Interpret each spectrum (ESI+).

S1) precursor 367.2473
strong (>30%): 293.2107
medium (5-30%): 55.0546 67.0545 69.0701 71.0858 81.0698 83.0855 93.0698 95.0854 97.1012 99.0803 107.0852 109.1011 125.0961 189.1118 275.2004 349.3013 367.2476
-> The ion is C21H35O5+. Estimated probability 0.96. Observed at 340 s.
Peak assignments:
- 367.2476 precursor
- 293.2107 C18H29O3+ (C3H6O2 lost)
- 275.2004 C18H27O2+ (C3H8O3 lost)
- 189.1118 C9H17O4+ (C12H18O lost)
- 125.0961 C8H13O+
- 109.1011 C8H13+
- 107.0852 C8H11+
- 99.0803 C6H11O+
- 97.1012 C7H13+
- 95.0854 C7H11+
- 93.0698 C7H9+
- 83.0855 C6H11+
- 81.0698 C6H9+
- 71.0858 C5H11+
- 69.0701 C5H9+
- 67.0545 C5H7+
- 55.0546 C4H7+

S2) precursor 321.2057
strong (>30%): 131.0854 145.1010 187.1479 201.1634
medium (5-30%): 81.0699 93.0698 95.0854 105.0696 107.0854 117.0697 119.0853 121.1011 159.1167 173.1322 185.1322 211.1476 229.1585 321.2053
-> The ion is C19H29O4+. Estimated probability 1.00. Observed at 340 s.
Peak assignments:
- 321.2053 precursor
- 229.1585 C16H21O+ (C3H8O3 lost)
- 211.1476 C16H19+ (C3H10O4 lost)
- 201.1634 C15H21+ (C4H8O4 lost)
- 187.1479 C14H19+ (C5H10O4 lost)
- 185.1322 C14H17+ (C5H12O4 lost)
- 173.1322 C13H17+ (C6H12O4 lost)
- 159.1167 C12H15+ (C7H14O4 lost)
- 145.1010 C11H13+ (C8H16O4 lost)
- 131.0854 C10H11+ (C9H18O4 lost)
- 119.0853 C9H11+
- 117.0697 C9H9+
- 107.0854 C8H11+
- 105.0696 C8H9+
- 95.0854 C7H11+
- 93.0698 C7H9+
- 81.0699 C6H9+

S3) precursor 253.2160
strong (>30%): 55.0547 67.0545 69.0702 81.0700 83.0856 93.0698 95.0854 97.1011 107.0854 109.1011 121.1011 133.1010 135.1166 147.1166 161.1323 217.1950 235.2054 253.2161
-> The ion is C16H29O2+. Estimated probability 1.00. Observed at 341 s.
Peak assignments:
- 253.2161 precursor
- 235.2054 C16H27O+ (H2O lost)
- 217.1950 C16H25+ (2 H2O lost)
- 135.1166 C10H15+ (C6H14O2 lost)
- 133.1010 C10H13+ (C6H16O2 lost)
- 109.1011 C8H13+ (C8H16O2 lost)
- 107.0854 C8H11+ (C8H18O2 lost)
- 97.1011 C7H13+ (C9H16O2 lost)
- 95.0854 C7H11+ (C9H18O2 lost)
- 93.0698 C7H9+ (C9H20O2 lost)
- 83.0856 C6H11+ (C10H18O2 lost)
- 81.0700 C6H9+ (C10H20O2 lost)
- 69.0702 C5H9+ (C11H20O2 lost)
- 67.0545 C5H7+ (C11H22O2 lost)
- 55.0547 C4H7+ (C12H22O2 lost)

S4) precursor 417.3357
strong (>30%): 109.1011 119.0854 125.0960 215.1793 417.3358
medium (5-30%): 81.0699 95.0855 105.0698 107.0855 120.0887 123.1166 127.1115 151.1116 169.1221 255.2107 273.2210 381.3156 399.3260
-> The ion is C27H45O3+. Estimated probability 1.00. Observed at 341 s.
Peak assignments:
- 417.3358 precursor
- 399.3260 C27H43O2+ (H2O lost)
- 381.3156 C27H41O+ (2 H2O lost)
- 273.2210 C19H29O+ (C8H16O2 lost)
- 255.2107 C19H27+ (C8H18O3 lost)
- 215.1793 C16H23+
- 169.1221 C10H17O2+
- 151.1116 C10H15O+
- 127.1115 C8H15O+
- 125.0960 C8H13O+
- 123.1166 C9H15+
- 119.0854 C9H11+
- 109.1011 C8H13+
- 107.0855 C8H11+
- 105.0698 C8H9+
- 95.0855 C7H11+
- 81.0699 C6H9+

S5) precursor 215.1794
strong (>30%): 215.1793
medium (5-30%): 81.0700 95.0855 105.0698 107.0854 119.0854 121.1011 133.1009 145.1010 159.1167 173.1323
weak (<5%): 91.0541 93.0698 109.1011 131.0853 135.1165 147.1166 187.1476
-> The ion is C16H23+. Estimated probability 1.00. Observed at 342 s.
Peak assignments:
- 215.1793 precursor
- 187.1476 C14H19+ (C2H4 lost)
- 173.1323 C13H17+ (C3H6 lost)
- 159.1167 C12H15+ (C4H8 lost)
- 147.1166 C11H15+ (C5H8 lost)
- 145.1010 C11H13+ (C5H10 lost)
- 135.1165 C10H15+ (C6H8 lost)
- 133.1009 C10H13+ (C6H10 lost)
- 131.0853 C10H11+ (C6H12 lost)
- 119.0854 C9H11+ (C7H12 lost)
- 109.1011 C8H13+ (C8H10 lost)
- 107.0854 C8H11+ (C8H12 lost)
- 105.0698 C8H9+ (C8H14 lost)
- 95.0855 C7H11+ (C9H12 lost)
- 93.0698 C7H9+ (C9H14 lost)
- 91.0541 C7H7+ (C9H16 lost)
- 81.0700 C6H9+ (C10H14 lost)

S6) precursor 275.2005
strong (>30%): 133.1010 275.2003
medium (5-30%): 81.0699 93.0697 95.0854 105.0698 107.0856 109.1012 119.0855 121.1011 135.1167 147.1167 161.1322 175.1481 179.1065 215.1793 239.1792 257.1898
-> The ion is C18H27O2+. Estimated probability 1.00. Observed at 342 s.
Peak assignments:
- 275.2003 precursor
- 257.1898 C18H25O+ (H2O lost)
- 239.1792 C18H23+ (2 H2O lost)
- 215.1793 C16H23+ (C2H4O2 lost)
- 179.1065 C11H15O2+ (C7H12 lost)
- 175.1481 C13H19+ (C5H8O2 lost)
- 161.1322 C12H17+ (C6H10O2 lost)
- 147.1167 C11H15+ (C7H12O2 lost)
- 135.1167 C10H15+ (C8H12O2 lost)
- 133.1010 C10H13+ (C8H14O2 lost)
- 119.0855 C9H11+ (C9H16O2 lost)
- 109.1012 C8H13+ (C10H14O2 lost)
- 107.0856 C8H11+ (C10H16O2 lost)
- 105.0698 C8H9+ (C10H18O2 lost)
- 95.0854 C7H11+ (C11H16O2 lost)
- 93.0697 C7H9+ (C11H18O2 lost)
- 81.0699 C6H9+ (C12H18O2 lost)

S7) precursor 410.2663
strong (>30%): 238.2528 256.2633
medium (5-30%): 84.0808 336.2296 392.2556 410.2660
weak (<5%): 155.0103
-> Lipid LPE O-14:1 (C19H40NO6P, [M+H]+); chains and positions are not fixed. Estimated probability 0.94. Observed at 343 s.
Peak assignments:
- 410.2660 precursor
- 392.2556 C19H39NO5P+ (H2O lost)
- 336.2296 C16H35NO4P+ (C3H6O2 lost)
- 256.2633 C16H34NO+ (C3H7O5P lost)
- 238.2528 C16H32N+ (C3H9O6P lost)
- 155.0103 C3H8O5P+
- 84.0808 C5H10N+

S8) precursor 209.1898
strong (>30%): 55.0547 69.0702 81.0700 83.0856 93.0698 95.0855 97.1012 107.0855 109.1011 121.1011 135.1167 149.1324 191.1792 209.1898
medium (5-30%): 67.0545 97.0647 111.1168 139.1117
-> The ion is C14H25O+. Likely class: Fatty Acyls. Estimated probability 1.00. Observed at 344 s.
Peak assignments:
- 209.1898 precursor
- 191.1792 C14H23+ (H2O lost)
- 149.1324 C11H17+ (C3H8O lost)
- 139.1117 C9H15O+ (C5H10 lost)
- 135.1167 C10H15+ (C4H10O lost)
- 111.1168 C8H15+ (C6H10O lost)
- 109.1011 C8H13+ (C6H12O lost)
- 107.0855 C8H11+ (C6H14O lost)
- 97.1012 C7H13+ (C7H12O lost)
- 97.0647 C6H9O+ (C8H16 lost)
- 95.0855 C7H11+ (C7H14O lost)
- 93.0698 C7H9+ (C7H16O lost)
- 83.0856 C6H11+ (C8H14O lost)
- 81.0700 C6H9+ (C8H16O lost)
- 69.0702 C5H9+ (C9H16O lost)
- 67.0545 C5H7+ (C9H18O lost)
- 55.0547 C4H7+ (C10H18O lost)

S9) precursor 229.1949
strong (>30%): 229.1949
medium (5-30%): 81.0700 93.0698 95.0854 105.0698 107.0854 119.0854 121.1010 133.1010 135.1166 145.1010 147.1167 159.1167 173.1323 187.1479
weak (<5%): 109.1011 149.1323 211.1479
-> The ion is C17H25+. Estimated probability 0.99. Observed at 345 s.
Peak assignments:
- 229.1949 precursor
- 187.1479 C14H19+ (C3H6 lost)
- 173.1323 C13H17+ (C4H8 lost)
- 159.1167 C12H15+ (C5H10 lost)
- 149.1323 C11H17+ (C6H8 lost)
- 147.1167 C11H15+ (C6H10 lost)
- 145.1010 C11H13+ (C6H12 lost)
- 135.1166 C10H15+ (C7H10 lost)
- 133.1010 C10H13+ (C7H12 lost)
- 119.0854 C9H11+ (C8H14 lost)
- 109.1011 C8H13+ (C9H12 lost)
- 107.0854 C8H11+ (C9H14 lost)
- 105.0698 C8H9+ (C9H16 lost)
- 95.0854 C7H11+ (C10H14 lost)
- 93.0698 C7H9+ (C10H16 lost)
- 81.0700 C6H9+ (C11H16 lost)

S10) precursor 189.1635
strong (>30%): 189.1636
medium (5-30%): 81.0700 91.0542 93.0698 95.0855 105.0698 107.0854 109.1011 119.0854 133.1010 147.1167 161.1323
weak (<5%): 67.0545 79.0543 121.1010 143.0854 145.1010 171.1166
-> The ion is C14H21+. Estimated probability 1.00. Observed at 345 s.
Peak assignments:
- 189.1636 precursor
- 161.1323 C12H17+ (C2H4 lost)
- 147.1167 C11H15+ (C3H6 lost)
- 145.1010 C11H13+ (C3H8 lost)
- 133.1010 C10H13+ (C4H8 lost)
- 119.0854 C9H11+ (C5H10 lost)
- 109.1011 C8H13+ (C6H8 lost)
- 107.0854 C8H11+ (C6H10 lost)
- 105.0698 C8H9+ (C6H12 lost)
- 95.0855 C7H11+ (C7H10 lost)
- 93.0698 C7H9+ (C7H12 lost)
- 91.0542 C7H7+ (C7H14 lost)
- 81.0700 C6H9+ (C8H12 lost)
- 79.0543 C6H7+ (C8H14 lost)
- 67.0545 C5H7+ (C9H14 lost)

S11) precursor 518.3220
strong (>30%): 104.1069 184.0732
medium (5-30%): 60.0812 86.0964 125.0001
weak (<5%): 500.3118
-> Fragments are those of a lysophosphatidylcholine. Mass fits LPC 18:3, C26H48NO7P, as [M+H]+. Double-bond position and branching are not determined. Observed at 346 s.
Peak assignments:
- 500.3118 C26H47NO6P+ (H2O lost)
- 184.0732 C5H15NO4P+
- 125.0001 C2H6O4P+
- 104.1069 C5H14NO+
- 86.0964 C5H12N+
- 60.0812 C3H10N+

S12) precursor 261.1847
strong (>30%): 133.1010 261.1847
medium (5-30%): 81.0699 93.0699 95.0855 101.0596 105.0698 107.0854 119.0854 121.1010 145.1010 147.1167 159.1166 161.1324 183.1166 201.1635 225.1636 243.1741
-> The ion is C17H25O2+. Estimated probability 1.00. Observed at 346 s.
Peak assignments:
- 261.1847 precursor
- 243.1741 C17H23O+ (H2O lost)
- 225.1636 C17H21+ (2 H2O lost)
- 201.1635 C15H21+ (C2H4O2 lost)
- 183.1166 C14H15+ (C3H10O2 lost)
- 161.1324 C12H17+ (C5H8O2 lost)
- 159.1166 C12H15+ (C5H10O2 lost)
- 147.1167 C11H15+ (C6H10O2 lost)
- 145.1010 C11H13+ (C6H12O2 lost)
- 133.1010 C10H13+ (C7H12O2 lost)
- 119.0854 C9H11+ (C8H14O2 lost)
- 107.0854 C8H11+ (C9H14O2 lost)
- 105.0698 C8H9+ (C9H16O2 lost)
- 101.0596 C5H9O2+ (C12H16 lost)
- 95.0855 C7H11+ (C10H14O2 lost)
- 93.0699 C7H9+ (C10H16O2 lost)
- 81.0699 C6H9+ (C11H16O2 lost)

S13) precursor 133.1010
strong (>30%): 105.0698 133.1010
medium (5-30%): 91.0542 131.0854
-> The ion is C10H13+. Estimated probability 1.00. Observed at 347 s.
Peak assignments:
- 133.1010 precursor
- 105.0698 C8H9+ (C2H4 lost)
- 91.0542 C7H7+ (C3H6 lost)

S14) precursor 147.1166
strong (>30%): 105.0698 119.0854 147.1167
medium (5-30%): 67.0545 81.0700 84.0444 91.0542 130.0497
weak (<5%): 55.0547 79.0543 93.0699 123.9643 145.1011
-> The ion is C11H15+. Estimated probability 1.00. Observed at 347 s.
Peak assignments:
- 147.1167 precursor
- 119.0854 C9H11+ (C2H4 lost)
- 105.0698 C8H9+ (C3H6 lost)
- 93.0699 C7H9+ (C4H6 lost)
- 91.0542 C7H7+ (C4H8 lost)
- 81.0700 C6H9+ (C5H6 lost)
- 79.0543 C6H7+ (C5H8 lost)
- 67.0545 C5H7+ (C6H8 lost)
- 55.0547 C4H7+ (C7H8 lost)

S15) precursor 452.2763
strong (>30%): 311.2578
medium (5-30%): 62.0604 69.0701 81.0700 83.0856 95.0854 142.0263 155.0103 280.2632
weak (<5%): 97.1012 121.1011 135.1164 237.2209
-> Fragments are those of a lysophosphatidylethanolamine. Mass fits LPE 16:1, C21H42NO7P, as [M+H]+. Observed at 348 s.
Peak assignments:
- 311.2578 C19H35O3+ (C2H8NO4P lost)
- 280.2632 C18H34NO+ (C3H9O6P lost)
- 237.2209 C16H29O+
- 155.0103 C3H8O5P+
- 142.0263 C2H9NO4P+
- 135.1164 C10H15+
- 97.1012 C7H13+
- 95.0854 C7H11+
- 83.0856 C6H11+
- 81.0700 C6H9+
- 69.0701 C5H9+
- 62.0604 C2H8NO+

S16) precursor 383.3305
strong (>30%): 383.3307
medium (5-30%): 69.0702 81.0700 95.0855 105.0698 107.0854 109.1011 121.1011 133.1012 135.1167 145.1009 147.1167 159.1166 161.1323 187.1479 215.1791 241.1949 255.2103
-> The ion is C27H43O+. Estimated probability 1.00. Observed at 350 s.
Peak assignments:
- 383.3307 precursor
- 255.2103 C19H27+ (C8H16O lost)
- 241.1949 C18H25+ (C9H18O lost)
- 215.1791 C16H23+ (C11H20O lost)
- 187.1479 C14H19+ (C13H24O lost)
- 161.1323 C12H17+
- 159.1166 C12H15+
- 147.1167 C11H15+
- 145.1009 C11H13+
- 135.1167 C10H15+
- 133.1012 C10H13+
- 109.1011 C8H13+
- 107.0854 C8H11+
- 105.0698 C8H9+
- 95.0855 C7H11+
- 81.0700 C6H9+
- 69.0702 C5H9+

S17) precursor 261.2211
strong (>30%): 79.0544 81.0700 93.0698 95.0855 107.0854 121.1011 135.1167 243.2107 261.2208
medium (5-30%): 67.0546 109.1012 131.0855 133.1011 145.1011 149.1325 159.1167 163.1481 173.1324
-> The ion is C18H29O+. Estimated probability 1.00. Observed at 351 s.
Peak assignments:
- 261.2208 precursor
- 243.2107 C18H27+ (H2O lost)
- 173.1324 C13H17+ (C5H12O lost)
- 163.1481 C12H19+ (C6H10O lost)
- 159.1167 C12H15+ (C6H14O lost)
- 149.1325 C11H17+ (C7H12O lost)
- 145.1011 C11H13+ (C7H16O lost)
- 135.1167 C10H15+ (C8H14O lost)
- 133.1011 C10H13+ (C8H16O lost)
- 131.0855 C10H11+ (C8H18O lost)
- 109.1012 C8H13+ (C10H16O lost)
- 107.0854 C8H11+ (C10H18O lost)
- 95.0855 C7H11+ (C11H18O lost)
- 93.0698 C7H9+ (C11H20O lost)
- 81.0700 C6H9+ (C12H20O lost)
- 79.0544 C6H7+ (C12H22O lost)
- 67.0546 C5H7+ (C13H22O lost)

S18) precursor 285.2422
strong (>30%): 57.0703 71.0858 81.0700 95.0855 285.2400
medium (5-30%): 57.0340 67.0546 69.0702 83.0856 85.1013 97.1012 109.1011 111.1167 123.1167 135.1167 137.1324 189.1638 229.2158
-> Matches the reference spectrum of MG 14:0: C17H34O4, ion [M+H-H2O]+. Branching and the place of the chain on the backbone are not determined. Observed at 352 s.
Peak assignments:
- 285.2400 precursor
- 229.2158 C14H29O2+ (C3H4O lost)
- 137.1324 C10H17+ (C7H16O3 lost)
- 123.1167 C9H15+ (C8H18O3 lost)
- 111.1167 C8H15+ (C9H18O3 lost)
- 109.1011 C8H13+ (C9H20O3 lost)
- 97.1012 C7H13+ (C10H20O3 lost)
- 95.0855 C7H11+ (C10H22O3 lost)
- 85.1013 C6H13+
- 83.0856 C6H11+
- 81.0700 C6H9+
- 71.0858 C5H11+
- 69.0702 C5H9+
- 67.0546 C5H7+
- 57.0703 C4H9+
- 57.0340 C3H5O+

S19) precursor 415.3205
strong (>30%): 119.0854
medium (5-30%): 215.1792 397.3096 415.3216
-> The ion is C27H43O3+. Estimated probability 1.00. Observed at 352 s.
Peak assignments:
- 415.3216 precursor
- 397.3096 C27H41O2+ (H2O lost)
- 215.1792 C16H23+
- 119.0854 C9H11+

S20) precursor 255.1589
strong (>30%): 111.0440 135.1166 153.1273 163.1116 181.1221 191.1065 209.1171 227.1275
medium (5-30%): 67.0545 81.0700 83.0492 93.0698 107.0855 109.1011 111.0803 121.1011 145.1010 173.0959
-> Ion C14H23O4+, likely [M+H]+ of C14H22O4; structure open. Estimated probability 0.97. Observed at 356 s.
Structure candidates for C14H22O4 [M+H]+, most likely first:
- ethyl 7-(3-hydroxy-5-oxocyclopenten-1-yl)heptanoate, CCOC(=O)CCCCCCC1=CC(O)CC1=O 6%
- ethyl 7-(2,5-dioxocyclopentyl)heptanoate, CCOC(=O)CCCCCCC1C(=O)CCC1=O 6%
- none of these 88%
Peak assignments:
- 227.1275 C12H19O4+ (C2H4 lost)
- 209.1171 C12H17O3+ (C2H6O lost)
- 191.1065 C12H15O2+ (C2H8O2 lost)
- 181.1221 C11H17O2+ (C3H6O2 lost)
- 173.0959 C12H13O+ (C2H10O3 lost)
- 163.1116 C11H15O+ (C3H8O3 lost)
- 153.1273 C10H17O+ (C4H6O3 lost)
- 145.1010 C11H13+ (C3H10O4 lost)
- 135.1166 C10H15+ (C4H8O4 lost)
- 111.0803 C7H11O+ (C7H12O3 lost)
- 111.0440 C6H7O2+ (C8H16O2 lost)
- 109.1011 C8H13+ (C6H10O4 lost)
- 107.0855 C8H11+ (C6H12O4 lost)
- 93.0698 C7H9+ (C7H14O4 lost)
- 83.0492 C5H7O+ (C9H16O3 lost)
- 81.0700 C6H9+ (C8H14O4 lost)
- 67.0545 C5H7+ (C9H16O4 lost)

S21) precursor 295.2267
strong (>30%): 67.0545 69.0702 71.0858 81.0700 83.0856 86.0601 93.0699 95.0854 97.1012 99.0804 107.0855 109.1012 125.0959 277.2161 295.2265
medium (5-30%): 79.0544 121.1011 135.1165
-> The ion is C18H31O3+. Estimated probability 1.00. Observed at 357 s.
Peak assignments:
- 295.2265 precursor
- 277.2161 C18H29O2+ (H2O lost)
- 135.1165 C10H15+ (C8H16O3 lost)
- 125.0959 C8H13O+ (C10H18O2 lost)
- 109.1012 C8H13+ (C10H18O3 lost)
- 107.0855 C8H11+ (C10H20O3 lost)
- 99.0804 C6H11O+ (C12H20O2 lost)
- 97.1012 C7H13+ (C11H18O3 lost)
- 95.0854 C7H11+
- 93.0699 C7H9+
- 83.0856 C6H11+
- 81.0700 C6H9+
- 79.0544 C6H7+
- 71.0858 C5H11+
- 69.0702 C5H9+
- 67.0545 C5H7+

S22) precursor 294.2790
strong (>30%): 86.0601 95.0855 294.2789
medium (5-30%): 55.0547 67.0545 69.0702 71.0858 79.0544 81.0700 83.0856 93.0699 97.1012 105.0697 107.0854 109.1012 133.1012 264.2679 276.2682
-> The ion is C19H36NO+. Estimated probability 0.99. Observed at 357 s.
Peak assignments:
- 294.2789 precursor
- 276.2682 C19H34N+ (H2O lost)
- 264.2679 C18H34N+ (CH2O lost)
- 133.1012 C10H13+ (C9H23NO lost)
- 109.1012 C8H13+ (C11H23NO lost)
- 107.0854 C8H11+ (C11H25NO lost)
- 105.0697 C8H9+ (C11H27NO lost)
- 97.1012 C7H13+ (C12H23NO lost)
- 95.0855 C7H11+ (C12H25NO lost)
- 93.0699 C7H9+
- 86.0601 C4H8NO+
- 83.0856 C6H11+
- 81.0700 C6H9+
- 79.0544 C6H7+
- 71.0858 C5H11+
- 69.0702 C5H9+
- 67.0545 C5H7+
- 55.0547 C4H7+

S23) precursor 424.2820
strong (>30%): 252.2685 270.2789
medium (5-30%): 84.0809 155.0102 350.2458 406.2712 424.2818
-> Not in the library, but it fragments like LPE O-16:1 offset by -14.0157 = -CH2. Likely C20H42NO6P, observed as [M+H]+. Suggests one CH2 fewer (demethylated form or lower homolog). Observed at 360 s.
Peak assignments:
- 424.2818 precursor
- 406.2712 C20H41NO5P+ (H2O lost)
- 350.2458 C17H37NO4P+ (C3H6O2 lost)
- 270.2789 C17H36NO+ (C3H7O5P lost)
- 252.2685 C17H34N+ (C3H9O6P lost)
- 155.0102 C3H8O5P+
- 84.0809 C5H10N+

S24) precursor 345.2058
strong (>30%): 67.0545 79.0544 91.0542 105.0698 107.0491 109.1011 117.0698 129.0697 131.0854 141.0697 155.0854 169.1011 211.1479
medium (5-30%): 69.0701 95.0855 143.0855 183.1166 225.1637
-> The ion is C21H29O4+. Estimated probability 1.00. Observed at 360 s.
Peak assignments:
- 225.1637 C17H21+ (C4H8O4 lost)
- 211.1479 C16H19+ (C5H10O4 lost)
- 183.1166 C14H15+ (C7H14O4 lost)
- 169.1011 C13H13+ (C8H16O4 lost)
- 155.0854 C12H11+ (C9H18O4 lost)
- 143.0855 C11H11+
- 141.0697 C11H9+
- 131.0854 C10H11+
- 129.0697 C10H9+
- 117.0698 C9H9+
- 109.1011 C8H13+
- 107.0491 C7H7O+
- 105.0698 C8H9+
- 95.0855 C7H11+
- 91.0542 C7H7+
- 79.0544 C6H7+
- 69.0701 C5H9+
- 67.0545 C5H7+

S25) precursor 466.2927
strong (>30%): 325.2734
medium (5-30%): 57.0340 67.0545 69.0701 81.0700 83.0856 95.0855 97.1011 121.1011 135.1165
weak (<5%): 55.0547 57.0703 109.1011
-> LPE 17:1, C22H44NO7P, [M+H]+; lysophosphatidylethanolamine by its class-specific fragments. Observed at 361 s.
Peak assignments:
- 325.2734 C20H37O3+ (C2H8NO4P lost)
- 135.1165 C10H15+
- 109.1011 C8H13+
- 97.1011 C7H13+
- 95.0855 C7H11+
- 83.0856 C6H11+
- 81.0700 C6H9+
- 69.0701 C5H9+
- 67.0545 C5H7+
- 57.0703 C4H9+
- 57.0340 C3H5O+
- 55.0547 C4H7+

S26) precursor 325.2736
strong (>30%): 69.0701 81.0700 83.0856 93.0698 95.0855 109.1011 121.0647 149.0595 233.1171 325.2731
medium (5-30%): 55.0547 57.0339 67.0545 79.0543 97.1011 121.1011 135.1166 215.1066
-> The ion is C20H37O3+. Estimated probability 0.90. Observed at 361 s.
Peak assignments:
- 325.2731 precursor
- 135.1166 C10H15+ (C10H22O3 lost)
- 121.0647 C8H9O+
- 109.1011 C8H13+
- 97.1011 C7H13+
- 95.0855 C7H11+
- 93.0698 C7H9+
- 83.0856 C6H11+
- 81.0700 C6H9+
- 79.0543 C6H7+
- 69.0701 C5H9+
- 67.0545 C5H7+
- 57.0339 C3H5O+
- 55.0547 C4H7+

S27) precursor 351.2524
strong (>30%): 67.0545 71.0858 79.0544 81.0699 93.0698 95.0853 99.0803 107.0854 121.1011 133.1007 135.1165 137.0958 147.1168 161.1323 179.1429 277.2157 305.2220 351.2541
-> The ion is C21H35O4+. Estimated probability 1.00. Observed at 362 s.
Peak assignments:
- 351.2541 precursor
- 277.2157 C18H29O2+ (C3H6O2 lost)
- 179.1429 C12H19O+ (C9H16O3 lost)
- 161.1323 C12H17+ (C9H18O4 lost)
- 147.1168 C11H15+
- 137.0958 C9H13O+
- 135.1165 C10H15+
- 133.1007 C10H13+
- 107.0854 C8H11+
- 99.0803 C6H11O+
- 95.0853 C7H11+
- 93.0698 C7H9+
- 81.0699 C6H9+
- 79.0544 C6H7+
- 71.0858 C5H11+
- 67.0545 C5H7+

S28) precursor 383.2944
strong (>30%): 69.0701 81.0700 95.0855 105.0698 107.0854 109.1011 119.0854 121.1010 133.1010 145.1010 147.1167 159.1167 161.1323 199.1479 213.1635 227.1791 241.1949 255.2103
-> The ion is C26H39O2+. Estimated probability 1.00. Observed at 363 s.
Peak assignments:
- 255.2103 C19H27+ (C7H12O2 lost)
- 241.1949 C18H25+ (C8H14O2 lost)
- 227.1791 C17H23+ (C9H16O2 lost)
- 213.1635 C16H21+ (C10H18O2 lost)
- 199.1479 C15H19+ (C11H20O2 lost)
- 161.1323 C12H17+
- 159.1167 C12H15+
- 147.1167 C11H15+
- 145.1010 C11H13+
- 133.1010 C10H13+
- 119.0854 C9H11+
- 109.1011 C8H13+
- 107.0854 C8H11+
- 105.0698 C8H9+
- 95.0855 C7H11+
- 81.0700 C6H9+
- 69.0701 C5H9+

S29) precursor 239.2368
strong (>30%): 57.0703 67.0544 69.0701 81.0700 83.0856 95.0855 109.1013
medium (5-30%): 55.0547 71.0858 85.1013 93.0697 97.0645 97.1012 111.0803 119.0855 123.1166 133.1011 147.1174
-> The ion is C16H31O+. Estimated probability 1.00. Observed at 364 s.
Peak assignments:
- 123.1166 C9H15+ (C7H16O lost)
- 111.0803 C7H11O+ (C9H20 lost)
- 109.1013 C8H13+ (C8H18O lost)
- 97.1012 C7H13+ (C9H18O lost)
- 97.0645 C6H9O+ (C10H22 lost)
- 95.0855 C7H11+ (C9H20O lost)
- 93.0697 C7H9+ (C9H22O lost)
- 85.1013 C6H13+ (C10H18O lost)
- 83.0856 C6H11+ (C10H20O lost)
- 81.0700 C6H9+ (C10H22O lost)
- 71.0858 C5H11+ (C11H20O lost)
- 69.0701 C5H9+ (C11H22O lost)
- 67.0544 C5H7+ (C11H24O lost)
- 57.0703 C4H9+ (C12H22O lost)
- 55.0547 C4H7+ (C12H24O lost)

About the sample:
Source given for the study: environmental samples
Mass spectrometer: Q Exactive
Preparation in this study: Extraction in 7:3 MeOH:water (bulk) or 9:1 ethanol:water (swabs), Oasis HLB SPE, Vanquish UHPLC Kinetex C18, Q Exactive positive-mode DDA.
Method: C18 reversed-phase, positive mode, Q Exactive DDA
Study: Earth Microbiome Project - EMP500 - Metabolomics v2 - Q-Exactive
